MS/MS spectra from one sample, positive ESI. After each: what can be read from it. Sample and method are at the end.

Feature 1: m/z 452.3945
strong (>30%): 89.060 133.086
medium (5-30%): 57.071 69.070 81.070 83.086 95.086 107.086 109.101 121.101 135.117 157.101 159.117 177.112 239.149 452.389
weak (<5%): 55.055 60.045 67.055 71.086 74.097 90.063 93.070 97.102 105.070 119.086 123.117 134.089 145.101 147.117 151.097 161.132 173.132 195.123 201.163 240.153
Ion C24H54NO6+, likely [M+NH4]+ of C24H50O6; structure open. It comes off at 10.1 min.
Peaks: 239.149 C10H23O6+ | 119.086 C9H11+ | 109.101 C8H13+ | 107.086 C8H11+ | 95.086 C7H11+ | 93.070 C7H9+ | 83.086 C6H11+ | 81.070 C6H9+ | 71.086 C5H11+ | 69.070 C5H9+ | 57.071 C4H9+
Ranked candidates for C24H50O6 [M+NH4]+: CCCCCCCCCCCCCCOCCOCCOCCOCCOCCO 54% | other 46%

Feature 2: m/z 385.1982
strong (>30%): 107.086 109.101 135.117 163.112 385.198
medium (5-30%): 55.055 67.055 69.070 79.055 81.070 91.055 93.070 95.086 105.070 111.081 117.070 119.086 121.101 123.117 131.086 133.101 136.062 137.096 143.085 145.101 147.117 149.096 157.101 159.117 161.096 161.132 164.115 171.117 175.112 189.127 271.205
Ion C21H30NaO5+, likely [M+Na]+ of C21H30O5; structure open. It comes off at 9.9 min.
Peaks: 385.198 precursor | 271.205 C19H27O+ | 189.127 C13H17O+ | 175.112 C12H15O+ | 163.112 C11H15O+ | 161.132 C12H17+ | 161.096 C11H13O+ | 149.096 C10H13O+ | 143.085 C11H11+ | 137.096 C9H13O+ | 119.086 C9H11+ | 117.070 C9H9+ | 111.081 C7H11O+ | 109.101 C8H13+ | 107.086 C8H11+ | 105.070 C8H9+ | 95.086 C7H11+ | 93.070 C7H9+ | 91.055 C7H7+ | 81.070 C6H9+ | 79.055 C6H7+ | 69.070 C5H9+ | 67.055 C5H7+ | 55.055 C4H7+

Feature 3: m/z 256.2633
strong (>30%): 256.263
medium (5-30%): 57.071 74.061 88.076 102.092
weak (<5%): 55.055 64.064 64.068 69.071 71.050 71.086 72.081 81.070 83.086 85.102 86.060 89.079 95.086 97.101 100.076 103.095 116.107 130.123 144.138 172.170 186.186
The ion is C16H34NO+. May be an in-source fragment. It comes off at 10.1 min.
Peaks: 256.263 precursor | 130.123 C7H16NO+ | 116.107 C6H14NO+ | 102.092 C5H12NO+ | 100.076 C5H10NO+ | 97.101 C7H13+ | 88.076 C4H10NO+ | 85.102 C6H13+ | 83.086 C6H11+ | 74.061 C3H8NO+ | 71.086 C5H11+ | 71.050 C4H7O+ | 69.071 C5H9+ | 57.071 C4H9+ | 55.055 C4H7+

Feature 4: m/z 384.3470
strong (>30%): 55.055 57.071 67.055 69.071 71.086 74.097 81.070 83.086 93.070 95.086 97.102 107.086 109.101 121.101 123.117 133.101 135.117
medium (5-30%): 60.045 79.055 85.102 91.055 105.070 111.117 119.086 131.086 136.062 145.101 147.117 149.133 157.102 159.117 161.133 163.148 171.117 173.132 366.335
The ion is C23H46NO3+. It comes off at 10.1 min.
Peaks: 163.148 C12H19+ | 161.133 C12H17+ | 149.133 C11H17+ | 119.086 C9H11+ | 111.117 C8H15+ | 109.101 C8H13+ | 107.086 C8H11+ | 105.070 C8H9+ | 97.102 C7H13+ | 95.086 C7H11+ | 93.070 C7H9+ | 91.055 C7H7+ | 85.102 C6H13+ | 83.086 C6H11+ | 81.070 C6H9+ | 79.055 C6H7+ | 71.086 C5H11+ | 69.071 C5H9+ | 67.055 C5H7+ | 57.071 C4H9+ | 55.055 C4H7+

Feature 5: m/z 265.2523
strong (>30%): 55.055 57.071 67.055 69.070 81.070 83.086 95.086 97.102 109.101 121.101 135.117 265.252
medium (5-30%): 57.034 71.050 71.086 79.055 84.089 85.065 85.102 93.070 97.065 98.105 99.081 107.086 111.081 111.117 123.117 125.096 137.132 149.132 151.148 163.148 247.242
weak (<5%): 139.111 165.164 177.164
The ion is C18H33O+. Class: Fatty Acyls. It comes off at 10.2 min.
Peaks: 265.252 precursor | 247.242 C18H31+ (loss of H2O) | 177.164 C13H21+ (loss of C5H12O) | 165.164 C12H21+ | 163.148 C12H19+ | 151.148 C11H19+ | 149.132 C11H17+ | 139.111 C9H15O+ | 137.132 C10H17+ | 125.096 C8H13O+ | 111.117 C8H15+ | 111.081 C7H11O+ | 109.101 C8H13+ | 107.086 C8H11+ | 99.081 C6H11O+ | 97.102 C7H13+ | 97.065 C6H9O+ | 95.086 C7H11+ | 93.070 C7H9+ | 85.102 C6H13+ | 85.065 C5H9O+ | 83.086 C6H11+ | 81.070 C6H9+ | 79.055 C6H7+ | 71.086 C5H11+ | 71.050 C4H7O+ | 69.070 C5H9+ | 67.055 C5H7+ | 57.071 C4H9+ | 57.034 C3H5O+ | 55.055 C4H7+

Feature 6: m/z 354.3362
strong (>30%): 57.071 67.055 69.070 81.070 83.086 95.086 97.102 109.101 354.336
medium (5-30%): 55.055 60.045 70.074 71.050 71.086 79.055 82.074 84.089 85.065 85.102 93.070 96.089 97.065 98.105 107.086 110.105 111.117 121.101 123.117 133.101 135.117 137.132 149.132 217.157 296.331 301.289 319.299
The ion is C22H44NO2+. It comes off at 10.2 min.
Peaks: 354.336 precursor | 319.299 C22H39O+ (loss of H2O + NH3) | 301.289 C22H37+ (loss of 2 H2O + NH3) | 296.331 C20H42N+ (loss of C2H2O2) | 149.132 C11H17+ | 137.132 C10H17+ | 111.117 C8H15+ | 109.101 C8H13+ | 107.086 C8H11+ | 97.102 C7H13+ | 97.065 C6H9O+ | 95.086 C7H11+ | 93.070 C7H9+ | 85.102 C6H13+ | 85.065 C5H9O+ | 83.086 C6H11+ | 81.070 C6H9+ | 79.055 C6H7+ | 71.086 C5H11+ | 71.050 C4H7O+ | 69.070 C5H9+ | 67.055 C5H7+ | 60.045 C2H6NO+ | 57.071 C4H9+ | 55.055 C4H7+

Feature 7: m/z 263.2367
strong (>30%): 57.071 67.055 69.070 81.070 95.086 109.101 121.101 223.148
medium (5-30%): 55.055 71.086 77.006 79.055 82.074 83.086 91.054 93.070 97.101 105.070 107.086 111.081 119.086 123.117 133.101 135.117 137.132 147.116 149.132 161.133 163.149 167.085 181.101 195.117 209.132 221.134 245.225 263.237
The ion is C18H31O+. It comes off at 9.9 min.
Peaks: 263.237 precursor | 163.149 C12H19+ | 161.133 C12H17+ | 149.132 C11H17+ | 137.132 C10H17+ | 119.086 C9H11+ | 111.081 C7H11O+ | 109.101 C8H13+ | 107.086 C8H11+ | 105.070 C8H9+ | 97.101 C7H13+ | 95.086 C7H11+ | 93.070 C7H9+ | 91.054 C7H7+ | 83.086 C6H11+ | 81.070 C6H9+ | 79.055 C6H7+ | 71.086 C5H11+ | 69.070 C5H9+ | 67.055 C5H7+ | 57.071 C4H9+ | 55.055 C4H7+

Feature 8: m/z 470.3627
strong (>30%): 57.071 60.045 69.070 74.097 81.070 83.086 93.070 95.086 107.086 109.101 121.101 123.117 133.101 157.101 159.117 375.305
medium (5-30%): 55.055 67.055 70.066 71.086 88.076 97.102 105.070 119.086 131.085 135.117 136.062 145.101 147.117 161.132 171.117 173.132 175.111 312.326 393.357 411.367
The ion is C30H48NO3+. It comes off at 9.8 min.
Peaks: 375.305 C28H39+ (loss of C2H9NO3) | 312.326 C20H42NO+ | 175.111 C12H15O+ | 161.132 C12H17+ | 119.086 C9H11+ | 109.101 C8H13+ | 107.086 C8H11+ | 105.070 C8H9+ | 97.102 C7H13+ | 95.086 C7H11+ | 93.070 C7H9+ | 88.076 C4H10NO+ | 83.086 C6H11+ | 81.070 C6H9+ | 74.097 C4H12N+ | 71.086 C5H11+ | 70.066 C4H8N+ | 69.070 C5H9+ | 67.055 C5H7+ | 60.045 C2H6NO+ | 57.071 C4H9+ | 55.055 C4H7+

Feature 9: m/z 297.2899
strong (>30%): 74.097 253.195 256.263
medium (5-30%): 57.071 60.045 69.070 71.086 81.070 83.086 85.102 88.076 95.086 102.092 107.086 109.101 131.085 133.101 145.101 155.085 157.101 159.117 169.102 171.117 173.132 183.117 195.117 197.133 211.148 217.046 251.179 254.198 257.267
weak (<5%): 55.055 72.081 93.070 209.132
The ion is C18H37N2O+. This ion alone may not settle the call. It comes off at 10.1 min.
Peaks: 256.263 C16H34NO+ (loss of C2H3N) | 109.101 C8H13+ | 107.086 C8H11+ | 102.092 C5H12NO+ | 95.086 C7H11+ | 93.070 C7H9+ | 88.076 C4H10NO+ | 85.102 C6H13+ | 83.086 C6H11+ | 81.070 C6H9+ | 74.097 C4H12N+ | 72.081 C4H10N+ | 71.086 C5H11+ | 69.070 C5H9+ | 60.045 C2H6NO+ | 57.071 C4H9+ | 55.055 C4H7+

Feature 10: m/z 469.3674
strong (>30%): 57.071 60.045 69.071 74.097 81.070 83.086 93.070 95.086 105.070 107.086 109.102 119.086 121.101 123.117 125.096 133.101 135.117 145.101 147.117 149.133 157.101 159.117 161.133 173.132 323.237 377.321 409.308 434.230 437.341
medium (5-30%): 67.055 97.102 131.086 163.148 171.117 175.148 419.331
The ion is C31H49O3+. It comes off at 10.0 min.
Peaks: 437.341 C30H45O2+ (loss of CH4O) | 419.331 C30H43O+ (loss of CH6O2) | 377.321 C28H41+ (loss of C3H8O3) | 323.237 C23H31O+ | 175.148 C13H19+ | 163.148 C12H19+ | 161.133 C12H17+ | 149.133 C11H17+ | 125.096 C8H13O+ | 119.086 C9H11+ | 109.102 C8H13+ | 107.086 C8H11+ | 105.070 C8H9+ | 97.102 C7H13+ | 95.086 C7H11+ | 93.070 C7H9+ | 83.086 C6H11+ | 81.070 C6H9+ | 69.071 C5H9+ | 67.055 C5H7+ | 57.071 C4H9+

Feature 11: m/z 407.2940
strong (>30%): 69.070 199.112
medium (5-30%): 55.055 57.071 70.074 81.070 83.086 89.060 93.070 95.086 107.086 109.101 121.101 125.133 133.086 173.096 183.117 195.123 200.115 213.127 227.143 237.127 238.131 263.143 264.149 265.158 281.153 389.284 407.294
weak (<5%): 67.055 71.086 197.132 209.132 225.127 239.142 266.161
The ion is C28H39O2+. It comes off at 10.2 min.
Peaks: 407.294 precursor | 389.284 C28H37O+ (loss of H2O) | 281.153 C19H21O2+ | 265.158 C19H21O+ | 263.143 C19H19O+ | 239.142 C17H19O+ | 237.127 C17H17O+ | 227.143 C16H19O+ | 225.127 C16H17O+ | 213.127 C15H17O+ | 209.132 C16H17+ | 199.112 C14H15O+ | 197.132 C15H17+ | 183.117 C14H15+ | 173.096 C12H13O+ | 125.133 C9H17+ | 109.101 C8H13+ | 107.086 C8H11+ | 95.086 C7H11+ | 93.070 C7H9+ | 83.086 C6H11+ | 81.070 C6H9+ | 69.070 C5H9+ | 57.071 C4H9+ | 55.055 C4H7+

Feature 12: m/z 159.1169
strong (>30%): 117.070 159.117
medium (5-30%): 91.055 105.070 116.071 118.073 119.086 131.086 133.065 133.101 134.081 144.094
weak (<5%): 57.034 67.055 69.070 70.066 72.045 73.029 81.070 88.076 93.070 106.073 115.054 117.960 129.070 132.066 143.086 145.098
The ion is C12H15+. It comes off at 9.8 min.
Peaks: 144.094 C11H12+• | 119.086 C9H11+ (loss of C3H4) | 117.070 C9H9+ (loss of C3H6) | 105.070 C8H9+ (loss of C4H6) | 91.055 C7H7+ (loss of C5H8)

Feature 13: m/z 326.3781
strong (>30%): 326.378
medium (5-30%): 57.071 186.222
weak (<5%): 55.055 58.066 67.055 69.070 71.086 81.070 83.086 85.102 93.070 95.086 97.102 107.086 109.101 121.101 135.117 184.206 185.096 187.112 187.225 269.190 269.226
Didecyl-dimethylammonium, CCCCCCCCCC[N+](C)(C)CCCCCCCCCC or a close isomer (C22H48N, [M]+). Class: Organonitrogen compounds. It comes off at 9.8 min.
Peaks: 326.378 precursor | 186.222 C12H28N+ | 184.206 C12H26N+ | 97.102 C7H13+ | 85.102 C6H13+ | 83.086 C6H11+ | 71.086 C5H11+ | 69.070 C5H9+ | 58.066 C3H8N+ | 57.071 C4H9+ | 55.055 C4H7+
Ranked candidates for C22H48N [M]+: Didecyl-dimethylammonium, CCCCCCCCCC[N+](C)(C)CCCCCCCCCC 92% | other 8%

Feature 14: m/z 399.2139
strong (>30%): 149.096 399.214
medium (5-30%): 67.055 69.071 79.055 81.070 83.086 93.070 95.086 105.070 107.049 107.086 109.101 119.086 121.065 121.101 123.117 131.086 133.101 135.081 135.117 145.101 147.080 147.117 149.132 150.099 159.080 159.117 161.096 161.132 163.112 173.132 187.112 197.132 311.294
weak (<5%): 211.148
Ion C22H32NaO5+, likely [M+Na]+ of C22H32O5; structure open. It comes off at 10.1 min.
Peaks: 399.214 precursor | 211.148 C16H19+ | 197.132 C15H17+ | 187.112 C13H15O+ | 163.112 C11H15O+ | 161.132 C12H17+ | 161.096 C11H13O+ | 159.080 C11H11O+ | 149.132 C11H17+ | 149.096 C10H13O+ | 147.080 C10H11O+ | 135.081 C9H11O+ | 121.065 C8H9O+ | 119.086 C9H11+ | 109.101 C8H13+ | 107.086 C8H11+ | 107.049 C7H7O+ | 105.070 C8H9+ | 95.086 C7H11+ | 93.070 C7H9+ | 83.086 C6H11+ | 81.070 C6H9+ | 79.055 C6H7+ | 69.071 C5H9+ | 67.055 C5H7+

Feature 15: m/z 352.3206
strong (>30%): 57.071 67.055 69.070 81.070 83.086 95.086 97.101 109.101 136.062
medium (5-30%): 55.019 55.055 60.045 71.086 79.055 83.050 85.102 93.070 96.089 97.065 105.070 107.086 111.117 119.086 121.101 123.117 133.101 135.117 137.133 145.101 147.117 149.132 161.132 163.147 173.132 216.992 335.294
The ion is C22H42NO2+. It comes off at 10.0 min.
Peaks: 161.132 C12H17+ | 149.132 C11H17+ | 137.133 C10H17+ | 119.086 C9H11+ | 111.117 C8H15+ | 109.101 C8H13+ | 107.086 C8H11+ | 105.070 C8H9+ | 97.101 C7H13+ | 97.065 C6H9O+ | 95.086 C7H11+ | 93.070 C7H9+ | 85.102 C6H13+ | 83.086 C6H11+ | 83.050 C5H7O+ | 81.070 C6H9+ | 79.055 C6H7+ | 71.086 C5H11+ | 69.070 C5H9+ | 67.055 C5H7+ | 57.071 C4H9+ | 55.055 C4H7+ | 55.019 C3H3O+

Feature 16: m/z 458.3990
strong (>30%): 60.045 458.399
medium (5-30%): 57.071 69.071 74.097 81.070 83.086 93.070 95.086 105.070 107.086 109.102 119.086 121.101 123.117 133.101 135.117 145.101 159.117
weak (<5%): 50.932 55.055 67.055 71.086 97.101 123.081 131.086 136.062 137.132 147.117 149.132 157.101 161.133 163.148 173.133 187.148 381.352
The ion is C30H52NO2+. It comes off at 9.8 min.
Peaks: 458.399 precursor | 381.352 C28H45+ (loss of C2H7NO2) | 187.148 C14H19+ | 163.148 C12H19+ | 161.133 C12H17+ | 149.132 C11H17+ | 137.132 C10H17+ | 123.081 C8H11O+ | 119.086 C9H11+ | 109.102 C8H13+ | 107.086 C8H11+ | 105.070 C8H9+ | 97.101 C7H13+ | 95.086 C7H11+ | 93.070 C7H9+ | 83.086 C6H11+ | 81.070 C6H9+ | 74.097 C4H12N+ | 71.086 C5H11+ | 69.071 C5H9+ | 67.055 C5H7+ | 60.045 C2H6NO+ | 57.071 C4H9+ | 55.055 C4H7+

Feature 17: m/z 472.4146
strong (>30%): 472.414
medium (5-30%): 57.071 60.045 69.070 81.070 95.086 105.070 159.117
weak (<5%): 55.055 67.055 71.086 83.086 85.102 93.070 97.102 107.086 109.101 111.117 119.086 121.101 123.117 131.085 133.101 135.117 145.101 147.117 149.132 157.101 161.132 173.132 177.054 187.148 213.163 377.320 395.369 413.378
The ion is C31H54NO2+. It comes off at 10.0 min.
Peaks: 472.414 precursor | 413.378 C29H49O+ (loss of C2H5NO) | 395.369 C29H47+ (loss of C2H7NO2) | 377.320 C28H41+ (loss of C3H13NO2) | 213.163 C16H21+ | 187.148 C14H19+ | 161.132 C12H17+ | 149.132 C11H17+ | 119.086 C9H11+ | 111.117 C8H15+ | 109.101 C8H13+ | 107.086 C8H11+ | 105.070 C8H9+ | 97.102 C7H13+ | 95.086 C7H11+ | 93.070 C7H9+ | 85.102 C6H13+ | 83.086 C6H11+ | 81.070 C6H9+ | 71.086 C5H11+ | 69.070 C5H9+ | 67.055 C5H7+ | 60.045 C2H6NO+ | 57.071 C4H9+ | 55.055 C4H7+

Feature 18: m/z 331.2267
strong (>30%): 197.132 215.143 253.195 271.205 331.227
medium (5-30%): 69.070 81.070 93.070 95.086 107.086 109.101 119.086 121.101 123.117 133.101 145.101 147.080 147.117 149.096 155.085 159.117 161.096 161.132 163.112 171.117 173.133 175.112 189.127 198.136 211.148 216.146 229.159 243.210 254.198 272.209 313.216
The ion is C21H31O3+. Class: Prenol lipids. It comes off at 9.8 min.
Peaks: 331.227 precursor | 313.216 C21H29O2+ (loss of H2O) | 271.205 C19H27O+ (loss of C2H4O2) | 253.195 C19H25+ (loss of C2H6O3) | 243.210 C18H27+ (loss of C3H4O3) | 229.159 C16H21O+ | 215.143 C15H19O+ | 211.148 C16H19+ | 197.132 C15H17+ | 189.127 C13H17O+ | 175.112 C12H15O+ | 163.112 C11H15O+ | 161.132 C12H17+ | 161.096 C11H13O+ | 155.085 C12H11+ | 149.096 C10H13O+ | 147.080 C10H11O+ | 119.086 C9H11+ | 109.101 C8H13+ | 107.086 C8H11+ | 95.086 C7H11+ | 93.070 C7H9+ | 81.070 C6H9+ | 69.070 C5H9+

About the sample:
Source given for the study: environmental samples
MS platform: Q Exactive HF
Preparation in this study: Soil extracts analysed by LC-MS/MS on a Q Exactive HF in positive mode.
Sample metadata: setting: forest; method: positive mode LC-MS/MS, Q Exactive HF; material: forest soil
Study: Tuebingen Forest Soil Meta-Metabolome
MassIVE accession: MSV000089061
